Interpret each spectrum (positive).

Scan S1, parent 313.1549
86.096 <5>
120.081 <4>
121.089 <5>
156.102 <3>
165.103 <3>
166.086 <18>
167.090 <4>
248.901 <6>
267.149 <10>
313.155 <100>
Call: Likely formula C18H20N2O3 ([M+H]+, ion C18H21N2O3+). Likely class: Carboxylic acids and derivatives. Retention time: 107 s.
Candidates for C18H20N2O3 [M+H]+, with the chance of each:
- 14% Phe-Phe, NC(Cc1ccccc1)C(=O)NC(Cc1ccccc1)C(=O)O
- 86% none of these
Assigned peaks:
- 86.096: C5H12N+
- 120.081: C8H10N+ (C10H11NO3 lost)
- 121.089: C8H11N+•
- 156.102: C8H14NO2+ (C10H7NO lost)
- 165.103: C9H13N2O+ (C9H8O2 lost)
- 166.086: C9H12NO2+ (C9H9NO lost)
- 267.149: C17H19N2O+ (CH2O2 lost)
- 313.155: precursor

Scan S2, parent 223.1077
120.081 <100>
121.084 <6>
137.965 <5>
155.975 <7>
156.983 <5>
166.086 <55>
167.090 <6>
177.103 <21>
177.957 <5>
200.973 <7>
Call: [M+H]+, C11H14N2O3, NCC(=O)NC(Cc1ccccc1)C(=O)O, Glycyl-L-phenylalanine [level 2]. Class: Organic acids and derivatives / Carboxylic acids and derivatives. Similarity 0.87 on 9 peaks. Retention time: 52 s.
Assigned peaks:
- 120.081: C8H10N+ phenylalanine immonium
- 166.086: C9H12NO2+ (*NC(Cc1ccccc1)C(=O)O)
- 177.103: C10H13N2O+ (CH2O2 lost)

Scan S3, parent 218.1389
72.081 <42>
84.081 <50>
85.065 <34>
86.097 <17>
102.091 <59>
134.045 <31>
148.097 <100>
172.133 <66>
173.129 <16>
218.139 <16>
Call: The ion is C10H20NO4+. Likely class: Carboxylic acids and derivatives. Retention time: 83 s.
Assigned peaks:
- 72.081: C4H10N+ (C6H10O4 lost)
- 84.081: C5H10N+ (C5H10O4 lost)
- 85.065: C5H9O+ (C5H11NO3 lost)
- 86.097: C5H12N+ (C5H8O4 lost)
- 102.091: C5H12NO+ (C5H8O3 lost)
- 134.045: C4H8NO4+ (C6H12 lost)
- 148.097: C6H14NO3+ (C4H6O lost)
- 172.133: C9H18NO2+ (CH2O2 lost)
- 218.139: precursor

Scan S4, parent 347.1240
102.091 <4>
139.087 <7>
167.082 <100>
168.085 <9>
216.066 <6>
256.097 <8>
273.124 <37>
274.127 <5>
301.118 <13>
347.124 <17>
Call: Likely formula C17H18N2O6 ([M+H]+, ion C17H19N2O6+). Retention time: 65 s.
Assigned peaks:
- 139.087: C7H11N2O+
- 167.082: C8H11N2O2+ (C9H8O4 lost)
- 216.066: C12H10NO3+ (C5H9NO3 lost)
- 256.097: C15H14NO3+ (C2H5NO3 lost)
- 273.124: C15H17N2O3+ (C2H2O3 lost)
- 301.118: C16H17N2O4+ (CH2O2 lost)
- 347.124: precursor

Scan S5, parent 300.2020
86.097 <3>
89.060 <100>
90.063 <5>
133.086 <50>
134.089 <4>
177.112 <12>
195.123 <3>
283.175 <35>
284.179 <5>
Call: Hexaethylene glycol, OCCOCCOCCOCCOCCOCCO; C12H26O7, [M+NH4]+. No standard was run. Likely class: Organooxygen compounds. Retention time: 110 s.
Candidates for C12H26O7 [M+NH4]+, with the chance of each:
- 93% Hexaethylene glycol, OCCOCCOCCOCCOCCOCCO
- 7% none of these
Assigned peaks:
- 89.060: C4H9O2+ (*CCOCCO)
- 133.086: C6H13O3+ (*CCOCCOCCO)
- 283.175: C12H27O7+ (NH3 lost)

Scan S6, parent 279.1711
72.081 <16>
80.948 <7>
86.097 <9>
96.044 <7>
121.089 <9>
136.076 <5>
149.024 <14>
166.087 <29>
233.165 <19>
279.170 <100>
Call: The ion is C15H23N2O3+. Likely class: Carboxylic acids and derivatives. Retention time: 88 s.
Candidates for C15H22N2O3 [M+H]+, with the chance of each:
- 7% H-Ile-Phe, CCC(C)C(N)C(=O)NC(Cc1ccccc1)C(=O)O
- 5% H-Leu-Phe-OH, CC(C)CC(N)C(=O)NC(Cc1ccccc1)C(=O)O
- 88% none of these
Assigned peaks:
- 72.081: C4H10N+
- 86.097: C5H12N+ (C10H11NO3 lost)
- 96.044: C5H6NO+ (C10H17NO2 lost)
- 121.089: C8H11N+•
- 136.076: C8H10NO+ (C7H13NO2 lost)
- 149.024: C8H5O3+ (C7H18N2 lost)
- 166.087: C9H12NO2+ (C6H11NO lost)
- 233.165: C14H21N2O+ (CH2O2 lost)
- 279.170: precursor

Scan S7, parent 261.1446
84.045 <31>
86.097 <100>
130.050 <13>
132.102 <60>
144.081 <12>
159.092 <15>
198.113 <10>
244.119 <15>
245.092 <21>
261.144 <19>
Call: Formula C11H20N2O5, ion [M+H]+. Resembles gamma-Glutamylleucine (CC(C)CC(NC(=O)CCC(N)C(=O)O)C(=O)O) but not peak for peak; possibly an isomer. (Organic acids and derivatives / Carboxylic acids and derivatives). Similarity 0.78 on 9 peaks. Retention time: 68 s.
Assigned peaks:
- 84.045: C4H6NO+ (C7H15NO4 lost)
- 86.097: C5H12N+ (C6H9NO5 lost)
- 130.050: C5H8NO3+ (C6H13NO2 lost)
- 132.102: C6H14NO2+ (C5H7NO3 lost)
- 198.113: C10H16NO3+ (CH5NO2 lost)
- 244.119: C11H18NO5+ (NH3 lost)
- 261.144: precursor

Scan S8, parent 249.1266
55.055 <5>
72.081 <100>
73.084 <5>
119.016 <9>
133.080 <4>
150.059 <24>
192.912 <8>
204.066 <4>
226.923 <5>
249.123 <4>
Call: Likely formula C10H20N2O3S ([M+H]+, ion C10H21N2O3S+). Likely class: Carboxylic acids and derivatives. Retention time: 103 s.
Candidates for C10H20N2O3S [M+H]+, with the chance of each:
- 30% CSCCC(NC(=O)C(N)C(C)C)C(=O)O
- 70% none of these
Assigned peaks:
- 55.055: C4H7+ (C6H14N2O3S lost)
- 72.081: C4H10N+ (C6H11NO3S lost)
- 119.016: C4H7O2S+ (C6H14N2O lost)
- 133.080: C5H13N2S+ (C5H8O3 lost)
- 150.059: C5H12NO2S+ (C5H9NO lost)

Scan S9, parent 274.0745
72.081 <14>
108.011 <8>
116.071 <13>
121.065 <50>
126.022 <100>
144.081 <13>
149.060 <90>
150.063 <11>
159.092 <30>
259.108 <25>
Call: Likely formula C11H15NO5S ([M+H]+, ion C11H16NO5S+). Retention time: 68 s.
Candidates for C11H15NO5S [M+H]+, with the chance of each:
- 19% O=C(CCc1cccc(O)c1)NCCS(=O)(=O)O (in silico)
- 81% none of these
Assigned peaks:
- 72.081: C4H10N+
- 108.011: C2H6NO2S+ (C9H10O3 lost)
- 116.071: C5H10NO2+ (C6H6O3S lost)
- 121.065: C8H9O+ (C3H7NO4S lost)
- 126.022: C2H8NO3S+ (C9H8O2 lost)
- 144.081: C10H10N+ (CH6O5S lost)
- 149.060: C9H9O2+ (C2H7NO3S lost)

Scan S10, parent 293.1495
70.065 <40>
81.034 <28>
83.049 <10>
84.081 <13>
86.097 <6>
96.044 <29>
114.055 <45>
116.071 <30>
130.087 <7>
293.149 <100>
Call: Ion formula probably C15H21N2O4+. Another ion of the same compound would help confirm this. Retention time: 45 s.
Assigned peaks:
- 70.065: C4H8N+
- 81.034: C5H5O+
- 83.049: C5H7O+
- 84.081: C5H10N+
- 86.097: C5H12N+
- 96.044: C5H6NO+ (C10H15NO3 lost)
- 114.055: C5H8NO2+ (C10H13NO2 lost)
- 116.071: C5H10NO2+ (C10H11NO2 lost)
- 130.087: C6H12NO2+ (C9H9NO2 lost)
- 293.149: precursor

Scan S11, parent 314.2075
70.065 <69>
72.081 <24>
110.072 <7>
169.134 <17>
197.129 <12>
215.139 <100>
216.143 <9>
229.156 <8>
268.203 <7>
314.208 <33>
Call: Likely formula C15H27N3O4 ([M+H]+, ion C15H28N3O4+). Retention time: 64 s.
Candidates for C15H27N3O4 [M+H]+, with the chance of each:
- 22% Val-Pro-Val, CC(C)C(N)C(=O)N1CCCC1C(=O)NC(C(=O)O)C(C)C
- 8% Pro-Val-Val, CC(C)C(NC(=O)C(NC(=O)C1CCCN1)C(C)C)C(=O)O
- 6% Val-Val-Pro, CC(C)C(N)C(=O)NC(C(=O)N1CCCC1C(=O)O)C(C)C
- 64% none of these
Assigned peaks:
- 70.065: C4H8N+
- 72.081: C4H10N+
- 110.072: C5H8N3+
- 169.134: C9H17N2O+ (C6H11NO3 lost)
- 197.129: C10H17N2O2+ (C5H11NO2 lost)
- 215.139: C10H19N2O3+ (C5H9NO lost)
- 229.156: C11H21N2O3+ (C4H7NO lost)
- 268.203: C14H26N3O2+ (CH2O2 lost)
- 314.208: precursor

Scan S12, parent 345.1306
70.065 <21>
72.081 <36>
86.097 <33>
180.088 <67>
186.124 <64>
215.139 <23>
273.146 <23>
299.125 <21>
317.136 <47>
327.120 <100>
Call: C15H17N6O4+ fits the precursor and fragments; [M+H]+ of C15H16N6O4. Structure not assigned. Retention time: 123 s.
Assigned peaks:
- 70.065: C4H8N+
- 72.081: C4H10N+
- 86.097: C5H12N+
- 180.088: C7H10N5O+ (C8H7NO3 lost)
- 273.146: C13H17N6O+ (C2O3 lost)
- 299.125: C14H15N6O2+ (CH2O2 lost)
- 317.136: C14H17N6O3+ (CO lost)
- 327.120: C15H15N6O3+ (H2O lost)

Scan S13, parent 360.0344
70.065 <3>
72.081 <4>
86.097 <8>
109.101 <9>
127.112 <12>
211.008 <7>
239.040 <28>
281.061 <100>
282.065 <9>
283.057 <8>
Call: Tentative: famotidine (C8H15N7O2S3, [M+Na]+), NC(N)=Nc1nc(CSCCC(N)=NS(N)(=O)=O)cs1, or a close isomer. (Organoheterocyclic compounds / Azoles). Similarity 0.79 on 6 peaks. Retention time: 49 s.
Assigned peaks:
- 211.008: C5H8N4NaS2+ (C3H7N3O2S lost)
- 239.040: C7H12N4NaS2+ (CH3N3O2S lost)
- 281.061: C8H14N6NaS2+ (HNO2S lost)

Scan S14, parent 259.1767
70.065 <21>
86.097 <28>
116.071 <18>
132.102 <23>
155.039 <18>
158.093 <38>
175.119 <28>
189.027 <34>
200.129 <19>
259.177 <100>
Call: Likely formula C11H22N4O3 ([M+H]+, ion C11H23N4O3+). Likely class: Carboxylic acids and derivatives. Retention time: 48 s.
Candidates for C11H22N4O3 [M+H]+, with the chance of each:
- 6% Arg-C5:0, CCCCC(=O)NC(CCCNC(=N)N)C(=O)O (in silico)
- 6% CC(C)CC(=O)NC(CCCNC(=N)N)C(=O)O (in silico)
- 88% none of these
Assigned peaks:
- 70.065: C4H8N+ (C7H15N3O3 lost)
- 86.097: C5H12N+ (C6H11N3O3 lost)
- 116.071: C5H10NO2+ (C6H13N3O lost)
- 132.102: C6H14NO2+ (C5H9N3O lost)
- 158.093: C6H12N3O2+ (C5H11NO lost)
- 175.119: C6H15N4O2+ (C5H8O lost)
- 200.129: C10H18NO3+ (CH5N3 lost)
- 259.177: precursor

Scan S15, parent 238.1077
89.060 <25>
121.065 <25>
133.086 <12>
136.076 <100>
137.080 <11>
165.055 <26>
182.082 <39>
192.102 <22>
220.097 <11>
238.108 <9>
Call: [M+H]+ of C12H15NO4; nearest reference CCC(=O)NC(Cc1ccc(O)cc1)C(=O)O, or a close isomer. Retention time: 125 s.
Assigned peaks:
- 89.060: C4H9O2+ (C8H7NO2 lost)
- 121.065: C8H9O+ (C4H7NO3 lost)
- 133.086: C6H13O3+ (C6H3NO lost)
- 136.076: C8H10NO+ (C4H6O3 lost)
- 165.055: C9H9O3+ (C3H7NO lost)
- 182.082: C9H12NO3+ (C3H4O lost)
- 192.102: C11H14NO2+ (CH2O2 lost)
- 220.097: C12H14NO3+ (H2O lost)
- 238.108: precursor

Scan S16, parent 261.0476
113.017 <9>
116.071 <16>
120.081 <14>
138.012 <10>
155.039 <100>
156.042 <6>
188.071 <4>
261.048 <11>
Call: Likely formula C8H12N4O2S2 ([M+H]+, ion C8H13N4O2S2+). Likely class: Azoles. Retention time: 116 s.
Candidates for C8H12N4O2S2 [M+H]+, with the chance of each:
- 48% NC(N)=Nc1nc(CSCCC(=O)O)cs1
- 8% COC(=O)CSCc1csc(N=C(N)N)n1 (in silico)
- 44% none of these
Assigned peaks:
- 113.017: C4H5N2S+ (C4H8N2O2S lost)
- 116.071: C5H10NO2+ (C3H3N3S2 lost)
- 138.012: C5H4N3S+ (C3H9NO2S lost)
- 155.039: C5H7N4S+ (C3H6O2S lost)
- 261.048: precursor

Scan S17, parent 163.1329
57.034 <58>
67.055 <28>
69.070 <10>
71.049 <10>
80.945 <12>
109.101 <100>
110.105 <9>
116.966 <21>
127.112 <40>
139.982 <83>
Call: Likely formula C8H18O3 ([M+H]+, ion C8H19O3+). Retention time: 71 s.
Assigned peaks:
- 57.034: C3H5O+ (C5H14O2 lost)
- 67.055: C5H7+ (C3H12O3 lost)
- 69.070: C5H9+ (C3H10O3 lost)
- 71.049: C4H7O+ (C4H12O2 lost)
- 109.101: C8H13+ (3 H2O lost)
- 127.112: C8H15O+ (2 H2O lost)

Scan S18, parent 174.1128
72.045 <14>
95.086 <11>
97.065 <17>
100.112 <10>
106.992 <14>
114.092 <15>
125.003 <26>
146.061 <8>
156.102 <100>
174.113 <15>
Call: Likely formula C8H15NO3 ([M+H]+, ion C8H16NO3+). Retention time: 72 s.
Assigned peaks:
- 72.045: C3H6NO+ (C5H10O2 lost)
- 95.086: C7H11+ (CH5NO3 lost)
- 97.065: C6H9O+ (C2H7NO2 lost)
- 100.112: C6H14N+ (C2H2O3 lost)
- 114.092: C6H12NO+ (C2H4O2 lost)
- 156.102: C8H14NO2+ (H2O lost)
- 174.113: precursor

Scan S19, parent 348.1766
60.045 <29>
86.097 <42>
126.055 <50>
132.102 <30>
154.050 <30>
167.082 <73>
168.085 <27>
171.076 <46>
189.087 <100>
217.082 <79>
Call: Likely formula C14H25N3O7 ([M+H]+, ion C14H26N3O7+). Retention time: 51 s.
Assigned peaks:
- 60.045: C2H6NO+
- 86.097: C5H12N+
- 126.055: C6H8NO2+
- 132.102: C6H14NO2+
- 154.050: C7H8NO3+ (C7H18N2O4 lost)
- 167.082: C8H11N2O2+ (C6H15NO5 lost)
- 171.076: C7H11N2O3+ (C7H15NO4 lost)
- 189.087: C7H13N2O4+ (C7H13NO3 lost)
- 217.082: C8H13N2O5+ (C6H13NO2 lost)

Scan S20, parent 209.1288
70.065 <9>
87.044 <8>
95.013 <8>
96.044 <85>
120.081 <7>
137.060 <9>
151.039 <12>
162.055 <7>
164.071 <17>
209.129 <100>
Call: The ion is C11H17N2O2+. May be an in-source fragment. Retention time: 54 s.
Assigned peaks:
- 70.065: C4H8N+ (C7H9NO2 lost)
- 87.044: C4H7O2+ (C7H10N2 lost)
- 95.013: C5H3O2+ (C6H14N2 lost)
- 96.044: C5H6NO+ (C6H11NO lost)
- 120.081: C8H10N+ (C3H7NO2 lost)
- 137.060: C8H9O2+ (C3H8N2 lost)
- 164.071: C9H10NO2+ (C2H7N lost)
- 209.129: precursor

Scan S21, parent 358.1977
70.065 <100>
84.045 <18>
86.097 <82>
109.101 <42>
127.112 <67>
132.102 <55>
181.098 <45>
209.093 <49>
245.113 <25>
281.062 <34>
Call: Likely formula C16H27N3O6 ([M+H]+, ion C16H28N3O6+). Likely class: Carboxylic acids and derivatives. Retention time: 64 s.
Candidates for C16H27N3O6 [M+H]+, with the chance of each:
- 6% Glu-Leu-Pro, CC(C)CC(NC(=O)C(N)CCC(=O)O)C(=O)N1CCCC1C(=O)O
- 4% Glu-Ile-Pro, CCC(C)C(NC(=O)C(N)CCC(=O)O)C(=O)N1CCCC1C(=O)O
- 90% none of these
Assigned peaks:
- 70.065: C4H8N+
- 84.045: C4H6NO+
- 86.097: C5H12N+
- 109.101: C8H13+
- 127.112: C8H15O+
- 132.102: C6H14NO2+
- 181.098: C9H13N2O2+ (C7H15NO4 lost)
- 209.093: C10H13N2O3+ (C6H15NO3 lost)
- 245.113: C10H17N2O5+ (C6H11NO lost)

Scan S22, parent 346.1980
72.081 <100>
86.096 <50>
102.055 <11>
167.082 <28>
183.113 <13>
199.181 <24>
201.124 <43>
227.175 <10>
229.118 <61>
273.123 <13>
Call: Likely formula C15H27N3O6 ([M+H]+, ion C15H28N3O6+). Retention time: 77 s.
Assigned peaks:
- 72.081: C4H10N+
- 86.096: C5H12N+
- 102.055: C4H8NO2+
- 167.082: C8H11N2O2+ (C7H17NO4 lost)
- 183.113: C9H15N2O2+ (C6H13NO4 lost)
- 199.181: C11H23N2O+ (C4H5NO5 lost)
- 201.124: C9H17N2O3+ (C6H11NO3 lost)
- 227.175: C12H23N2O2+ (C3H5NO4 lost)
- 229.118: C10H17N2O4+ (C5H11NO2 lost)

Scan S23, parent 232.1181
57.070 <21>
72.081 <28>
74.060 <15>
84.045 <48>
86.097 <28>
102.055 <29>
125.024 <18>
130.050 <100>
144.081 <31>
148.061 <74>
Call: Likely formula C10H17NO5 ([M+H]+, ion C10H18NO5+). Likely class: Carboxylic acids and derivatives. Retention time: 119 s.
Candidates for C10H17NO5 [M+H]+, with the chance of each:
- 31% CC(C)CC(=O)NC(CCC(=O)O)C(=O)O
- 3% Glu-C5:0, CCCCC(=O)NC(CCC(=O)O)C(=O)O (in silico)
- 66% none of these
Assigned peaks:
- 57.070: C4H9+ (C6H9NO5 lost)
- 72.081: C4H10N+ (C6H8O5 lost)
- 74.060: C3H8NO+ (C7H10O4 lost)
- 84.045: C4H6NO+ (C6H12O4 lost)
- 86.097: C5H12N+ (C5H6O5 lost)
- 102.055: C4H8NO2+ (C6H10O3 lost)
- 125.024: C6H5O3+ (C4H13NO2 lost)
- 130.050: C5H8NO3+ (C5H10O2 lost)
- 148.061: C5H10NO4+ (C5H8O lost)

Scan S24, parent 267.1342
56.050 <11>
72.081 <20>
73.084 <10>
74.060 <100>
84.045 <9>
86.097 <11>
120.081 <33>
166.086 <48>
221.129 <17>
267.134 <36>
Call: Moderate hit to H-Thr-Phe-OH, CC(O)C(N)C(=O)NC(Cc1ccccc1)C(=O)O; C13H18N2O4 as [M+H]+. The formula is firmer than the structure. Belongs to Organic acids and derivatives / Carboxylic acids and derivatives. Retention time: 122 s.
Assigned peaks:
- 56.050: C3H6N+
- 72.081: C4H10N+ (C9H9NO4 lost)
- 74.060: C3H8NO+ (C10H11NO3 lost)
- 84.045: C4H6NO+ (C9H13NO3 lost)
- 86.097: C5H12N+ (C8H7NO4 lost)
- 120.081: C8H10N+ (C5H9NO4 lost)
- 166.086: C9H12NO2+ (C4H7NO2 lost)
- 221.129: C12H17N2O2+ (CH2O2 lost)
- 267.134: precursor

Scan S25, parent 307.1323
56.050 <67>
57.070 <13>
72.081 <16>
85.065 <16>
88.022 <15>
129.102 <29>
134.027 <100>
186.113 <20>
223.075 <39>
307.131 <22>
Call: C12H22N2O5S, [M+H]+: C(=O)(O)C(CCSCC(N)C(=O)O)NC(=O)CCCC or an isomer (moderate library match). Retention time: 54 s.
Assigned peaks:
- 56.050: C3H6N+
- 57.070: C4H9+
- 72.081: C4H10N+
- 85.065: C5H9O+
- 88.022: C3H6NS+
- 129.102: C6H13N2O+ (C6H10O4S lost)
- 134.027: C4H8NO2S+ (C8H15NO3 lost)
- 186.113: C9H16NO3+ (C3H7NO2S lost)
- 223.075: C7H15N2O4S+ (C5H8O lost)
- 307.131: precursor

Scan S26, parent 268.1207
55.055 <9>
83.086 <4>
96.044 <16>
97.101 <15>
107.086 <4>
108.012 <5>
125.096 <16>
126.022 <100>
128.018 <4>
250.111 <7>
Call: Likely formula C10H21NO5S ([M+H]+, ion C10H22NO5S+). Likely class: Fatty Acyls. Retention time: 78 s.
Assigned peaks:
- 55.055: C4H7+
- 96.044: C5H6NO+ (C5H16O4S lost)
- 97.101: C7H13+ (C3H9NO5S lost)
- 107.086: C8H11+ (C2H11NO5S lost)
- 108.012: C2H6NO2S+ (C8H16O3 lost)
- 125.096: C8H13O+ (C2H9NO4S lost)
- 126.022: C2H8NO3S+ (C8H14O2 lost)
- 250.111: C10H20NO4S+ (H2O lost)

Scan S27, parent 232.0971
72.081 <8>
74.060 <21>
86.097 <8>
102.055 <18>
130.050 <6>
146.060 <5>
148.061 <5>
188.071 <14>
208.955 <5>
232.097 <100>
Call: The ion is C13H14NO3+. Retention time: 91 s.
Assigned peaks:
- 74.060: C3H8NO+ (C10H6O2 lost)
- 102.055: C4H8NO2+ (C9H6O lost)
- 130.050: C5H8NO3+ (C8H6 lost)
- 146.060: C9H8NO+ (C4H6O2 lost)
- 188.071: C11H10NO2+ (C2H4O lost)
- 232.097: precursor

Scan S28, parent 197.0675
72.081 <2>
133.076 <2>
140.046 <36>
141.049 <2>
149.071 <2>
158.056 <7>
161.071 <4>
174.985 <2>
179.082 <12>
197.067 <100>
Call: Likely formula C7H8N4O3 ([M+H]+, ion C7H9N4O3+). Retention time: 51 s.
Candidates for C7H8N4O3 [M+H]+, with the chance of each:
- 27% 1,7-dimethyluric acid, Cn1c(=O)[nH]c2[nH]c(=O)n(C)c2c1=O
- 4% 1,9-dimethyluric acid, Cn1c(=O)[nH]c2c([nH]c(=O)n2C)c1=O
- 4% 1,3-dimethyluric acid, Cn1c(=O)c2[nH]c(=O)[nH]c2n(C)c1=O
- 65% none of these
Assigned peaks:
- 140.046: C5H6N3O2+ (C2H3NO lost)
- 158.056: C5H8N3O3+ (C2HN lost)
- 197.067: precursor

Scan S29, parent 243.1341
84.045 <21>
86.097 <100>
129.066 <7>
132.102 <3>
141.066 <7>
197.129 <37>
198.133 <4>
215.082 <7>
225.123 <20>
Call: Level 3: related to the [M+H]+ ion of Pyroglutamylvaline, CC(C)C(NC(=O)C1CCC(=O)N1)C(=O)O, with +CH2 (+14.0157 Da). Ion C11H19N2O4+, neutral C11H18N2O4. Treat the relationship as a lead only. Retention time: 123 s.
Assigned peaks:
- 84.045: C4H6NO+ (C7H13NO3 lost)
- 86.097: C5H12N+ (C6H7NO4 lost)
- 129.066: C5H9N2O2+ (C6H10O2 lost)
- 132.102: C6H14NO2+ (C5H5NO2 lost)
- 197.129: C10H17N2O2+ (CH2O2 lost)
- 225.123: C11H17N2O3+ (H2O lost)

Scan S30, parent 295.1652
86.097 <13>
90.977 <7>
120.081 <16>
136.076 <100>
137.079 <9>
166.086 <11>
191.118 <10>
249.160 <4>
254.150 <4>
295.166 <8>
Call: C15H22N2O4, seen as [M+H]+. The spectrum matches H-Tyr-Leu-OH, CC(C)CC(NC(=O)C(N)Cc1ccc(O)cc1)C(=O)O (MSI level 2). No standard was run, so an isomer is possible. Compound class: Organic acids and derivatives / Carboxylic acids and derivatives. Retention time: 94 s.
Assigned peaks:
- 86.097: C5H12N+
- 120.081: C8H10N+ (C7H13NO4 lost)
- 136.076: C8H10NO+ (C7H13NO3 lost)
- 166.086: C9H12NO2+ (C6H11NO2 lost)
- 249.160: C14H21N2O2+ (CH2O2 lost)
- 295.166: precursor

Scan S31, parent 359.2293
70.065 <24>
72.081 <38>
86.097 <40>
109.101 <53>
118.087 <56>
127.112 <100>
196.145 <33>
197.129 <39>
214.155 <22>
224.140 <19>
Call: Likely formula C16H30N4O5 ([M+H]+, ion C16H31N4O5+). Retention time: 100 s.
Assigned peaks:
- 70.065: C4H8N+
- 72.081: C4H10N+
- 86.097: C5H12N+
- 109.101: C8H13+
- 118.087: C5H12NO2+
- 127.112: C8H15O+
- 196.145: C10H18N3O+ (C6H13NO4 lost)
- 197.129: C10H17N2O2+ (C6H14N2O3 lost)
- 214.155: C10H20N3O2+ (C6H11NO3 lost)
- 224.140: C11H18N3O2+ (C5H13NO3 lost)

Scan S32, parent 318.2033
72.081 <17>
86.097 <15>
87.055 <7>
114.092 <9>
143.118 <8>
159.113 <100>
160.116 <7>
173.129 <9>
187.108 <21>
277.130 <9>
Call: Likely formula C14H27N3O5 ([M+H]+, ion C14H28N3O5+). Likely class: Carboxylic acids and derivatives. Retention time: 123 s.
Candidates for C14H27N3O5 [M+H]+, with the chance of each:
- 14% Ser-Val-Leu, CC(C)CC(NC(=O)C(NC(=O)C(N)CO)C(C)C)C(=O)O
- 12% Ser-Val-Ile, CCC(C)C(NC(=O)C(NC(=O)C(N)CO)C(C)C)C(=O)O
- 74% none of these
Assigned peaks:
- 72.081: C4H10N+
- 86.097: C5H12N+
- 87.055: C3H7N2O+
- 114.092: C6H12NO+
- 143.118: C7H15N2O+ (C7H13NO4 lost)
- 159.113: C7H15N2O2+ (C7H13NO3 lost)
- 173.129: C8H17N2O2+ (C6H11NO3 lost)
- 187.108: C8H15N2O3+ (C6H13NO2 lost)

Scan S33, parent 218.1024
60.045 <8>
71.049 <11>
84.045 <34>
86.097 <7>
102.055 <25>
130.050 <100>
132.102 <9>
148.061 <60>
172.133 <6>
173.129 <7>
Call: Likely formula C9H15NO5 ([M+H]+, ion C9H16NO5+). Likely class: Carboxylic acids and derivatives. Retention time: 44 s.
Candidates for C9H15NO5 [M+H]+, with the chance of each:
- 43% 2-(butanoylamino)pentanedioic acid, CCCC(=O)NC(CCC(=O)O)C(=O)O
- 57% none of these
Assigned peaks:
- 60.045: C2H6NO+ (C7H10O4 lost)
- 71.049: C4H7O+ (C5H9NO4 lost)
- 84.045: C4H6NO+ (C5H10O4 lost)
- 86.097: C5H12N+ (C4H4O5 lost)
- 102.055: C4H8NO2+ (C5H8O3 lost)
- 130.050: C5H8NO3+ (C4H8O2 lost)
- 132.102: C6H14NO2+ (C3H2O3 lost)
- 148.061: C5H10NO4+ (C4H6O lost)

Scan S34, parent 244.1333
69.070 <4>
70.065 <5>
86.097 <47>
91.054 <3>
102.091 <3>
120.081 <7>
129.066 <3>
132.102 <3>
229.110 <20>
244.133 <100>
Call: The ion is C15H18NO2+. Retention time: 92 s.
Assigned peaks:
- 69.070: C5H9+ (C10H9NO2 lost)
- 70.065: C4H8N+ (C11H10O2 lost)
- 86.097: C5H12N+ (C10H6O2 lost)
- 91.054: C7H7+ (C8H11NO2 lost)
- 102.091: C5H12NO+ (C10H6O lost)
- 120.081: C8H10N+ (C7H8O2 lost)
- 229.110: C14H15NO2+•
- 244.133: precursor

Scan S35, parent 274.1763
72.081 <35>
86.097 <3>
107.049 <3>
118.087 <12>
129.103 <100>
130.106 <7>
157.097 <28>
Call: Likely formula C12H23N3O4 ([M+H]+, ion C12H24N3O4+). Retention time: 45 s.
Candidates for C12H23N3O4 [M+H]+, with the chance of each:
- 45% Gly-Val-Val, CC(C)C(NC(=O)C(NC(=O)CN)C(C)C)C(=O)O
- 5% Val-Gly-Val, CC(C)C(N)C(=O)NCC(=O)NC(C(=O)O)C(C)C
- 50% none of these
Assigned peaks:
- 72.081: C4H10N+
- 118.087: C5H12NO2+ (C7H12N2O2 lost)
- 129.103: C6H13N2O+ (C6H11NO3 lost)
- 157.097: C7H13N2O2+ (C5H11NO2 lost)

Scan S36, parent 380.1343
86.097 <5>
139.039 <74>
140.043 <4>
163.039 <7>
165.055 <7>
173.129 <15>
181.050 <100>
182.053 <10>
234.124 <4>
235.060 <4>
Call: Likely formula C18H18O8 ([M+NH4]+, ion C18H22NO8+). Retention time: 125 s.
Assigned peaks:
- 139.039: C7H7O3+
- 163.039: C9H7O3+
- 165.055: C9H9O3+
- 181.050: C9H9O4+ (C9H13NO4 lost)
- 235.060: C12H11O5+ (C6H11NO3 lost)

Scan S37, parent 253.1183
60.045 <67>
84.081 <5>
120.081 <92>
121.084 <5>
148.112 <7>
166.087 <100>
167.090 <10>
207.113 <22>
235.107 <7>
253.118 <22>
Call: [M+H]+, C12H16N2O4, NC(CO)C(=O)NC(Cc1ccccc1)C(=O)O, Ser-phe [level 2]. Class: Organic acids and derivatives / Carboxylic acids and derivatives. Retention time: 47 s.
Assigned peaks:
- 60.045: C2H6NO+ (C10H11NO3 lost)
- 84.081: C5H10N+ (C7H7NO4 lost)
- 120.081: C8H10N+ phenylalanine immonium
- 166.087: C9H12NO2+ (*NC(Cc1ccccc1)C(=O)O)
- 207.113: C11H15N2O2+ (CH2O2 lost)
- 235.107: C12H15N2O3+ (H2O lost)
- 253.118: precursor

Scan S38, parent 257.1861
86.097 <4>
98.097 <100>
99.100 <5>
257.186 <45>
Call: Likely formula C13H24N2O3 ([M+H]+, ion C13H25N2O3+). Likely class: Carboxylic acids and derivatives. Retention time: 118 s.
Assigned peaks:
- 98.097: C6H12N+ (C7H13NO3 lost)
- 257.186: precursor
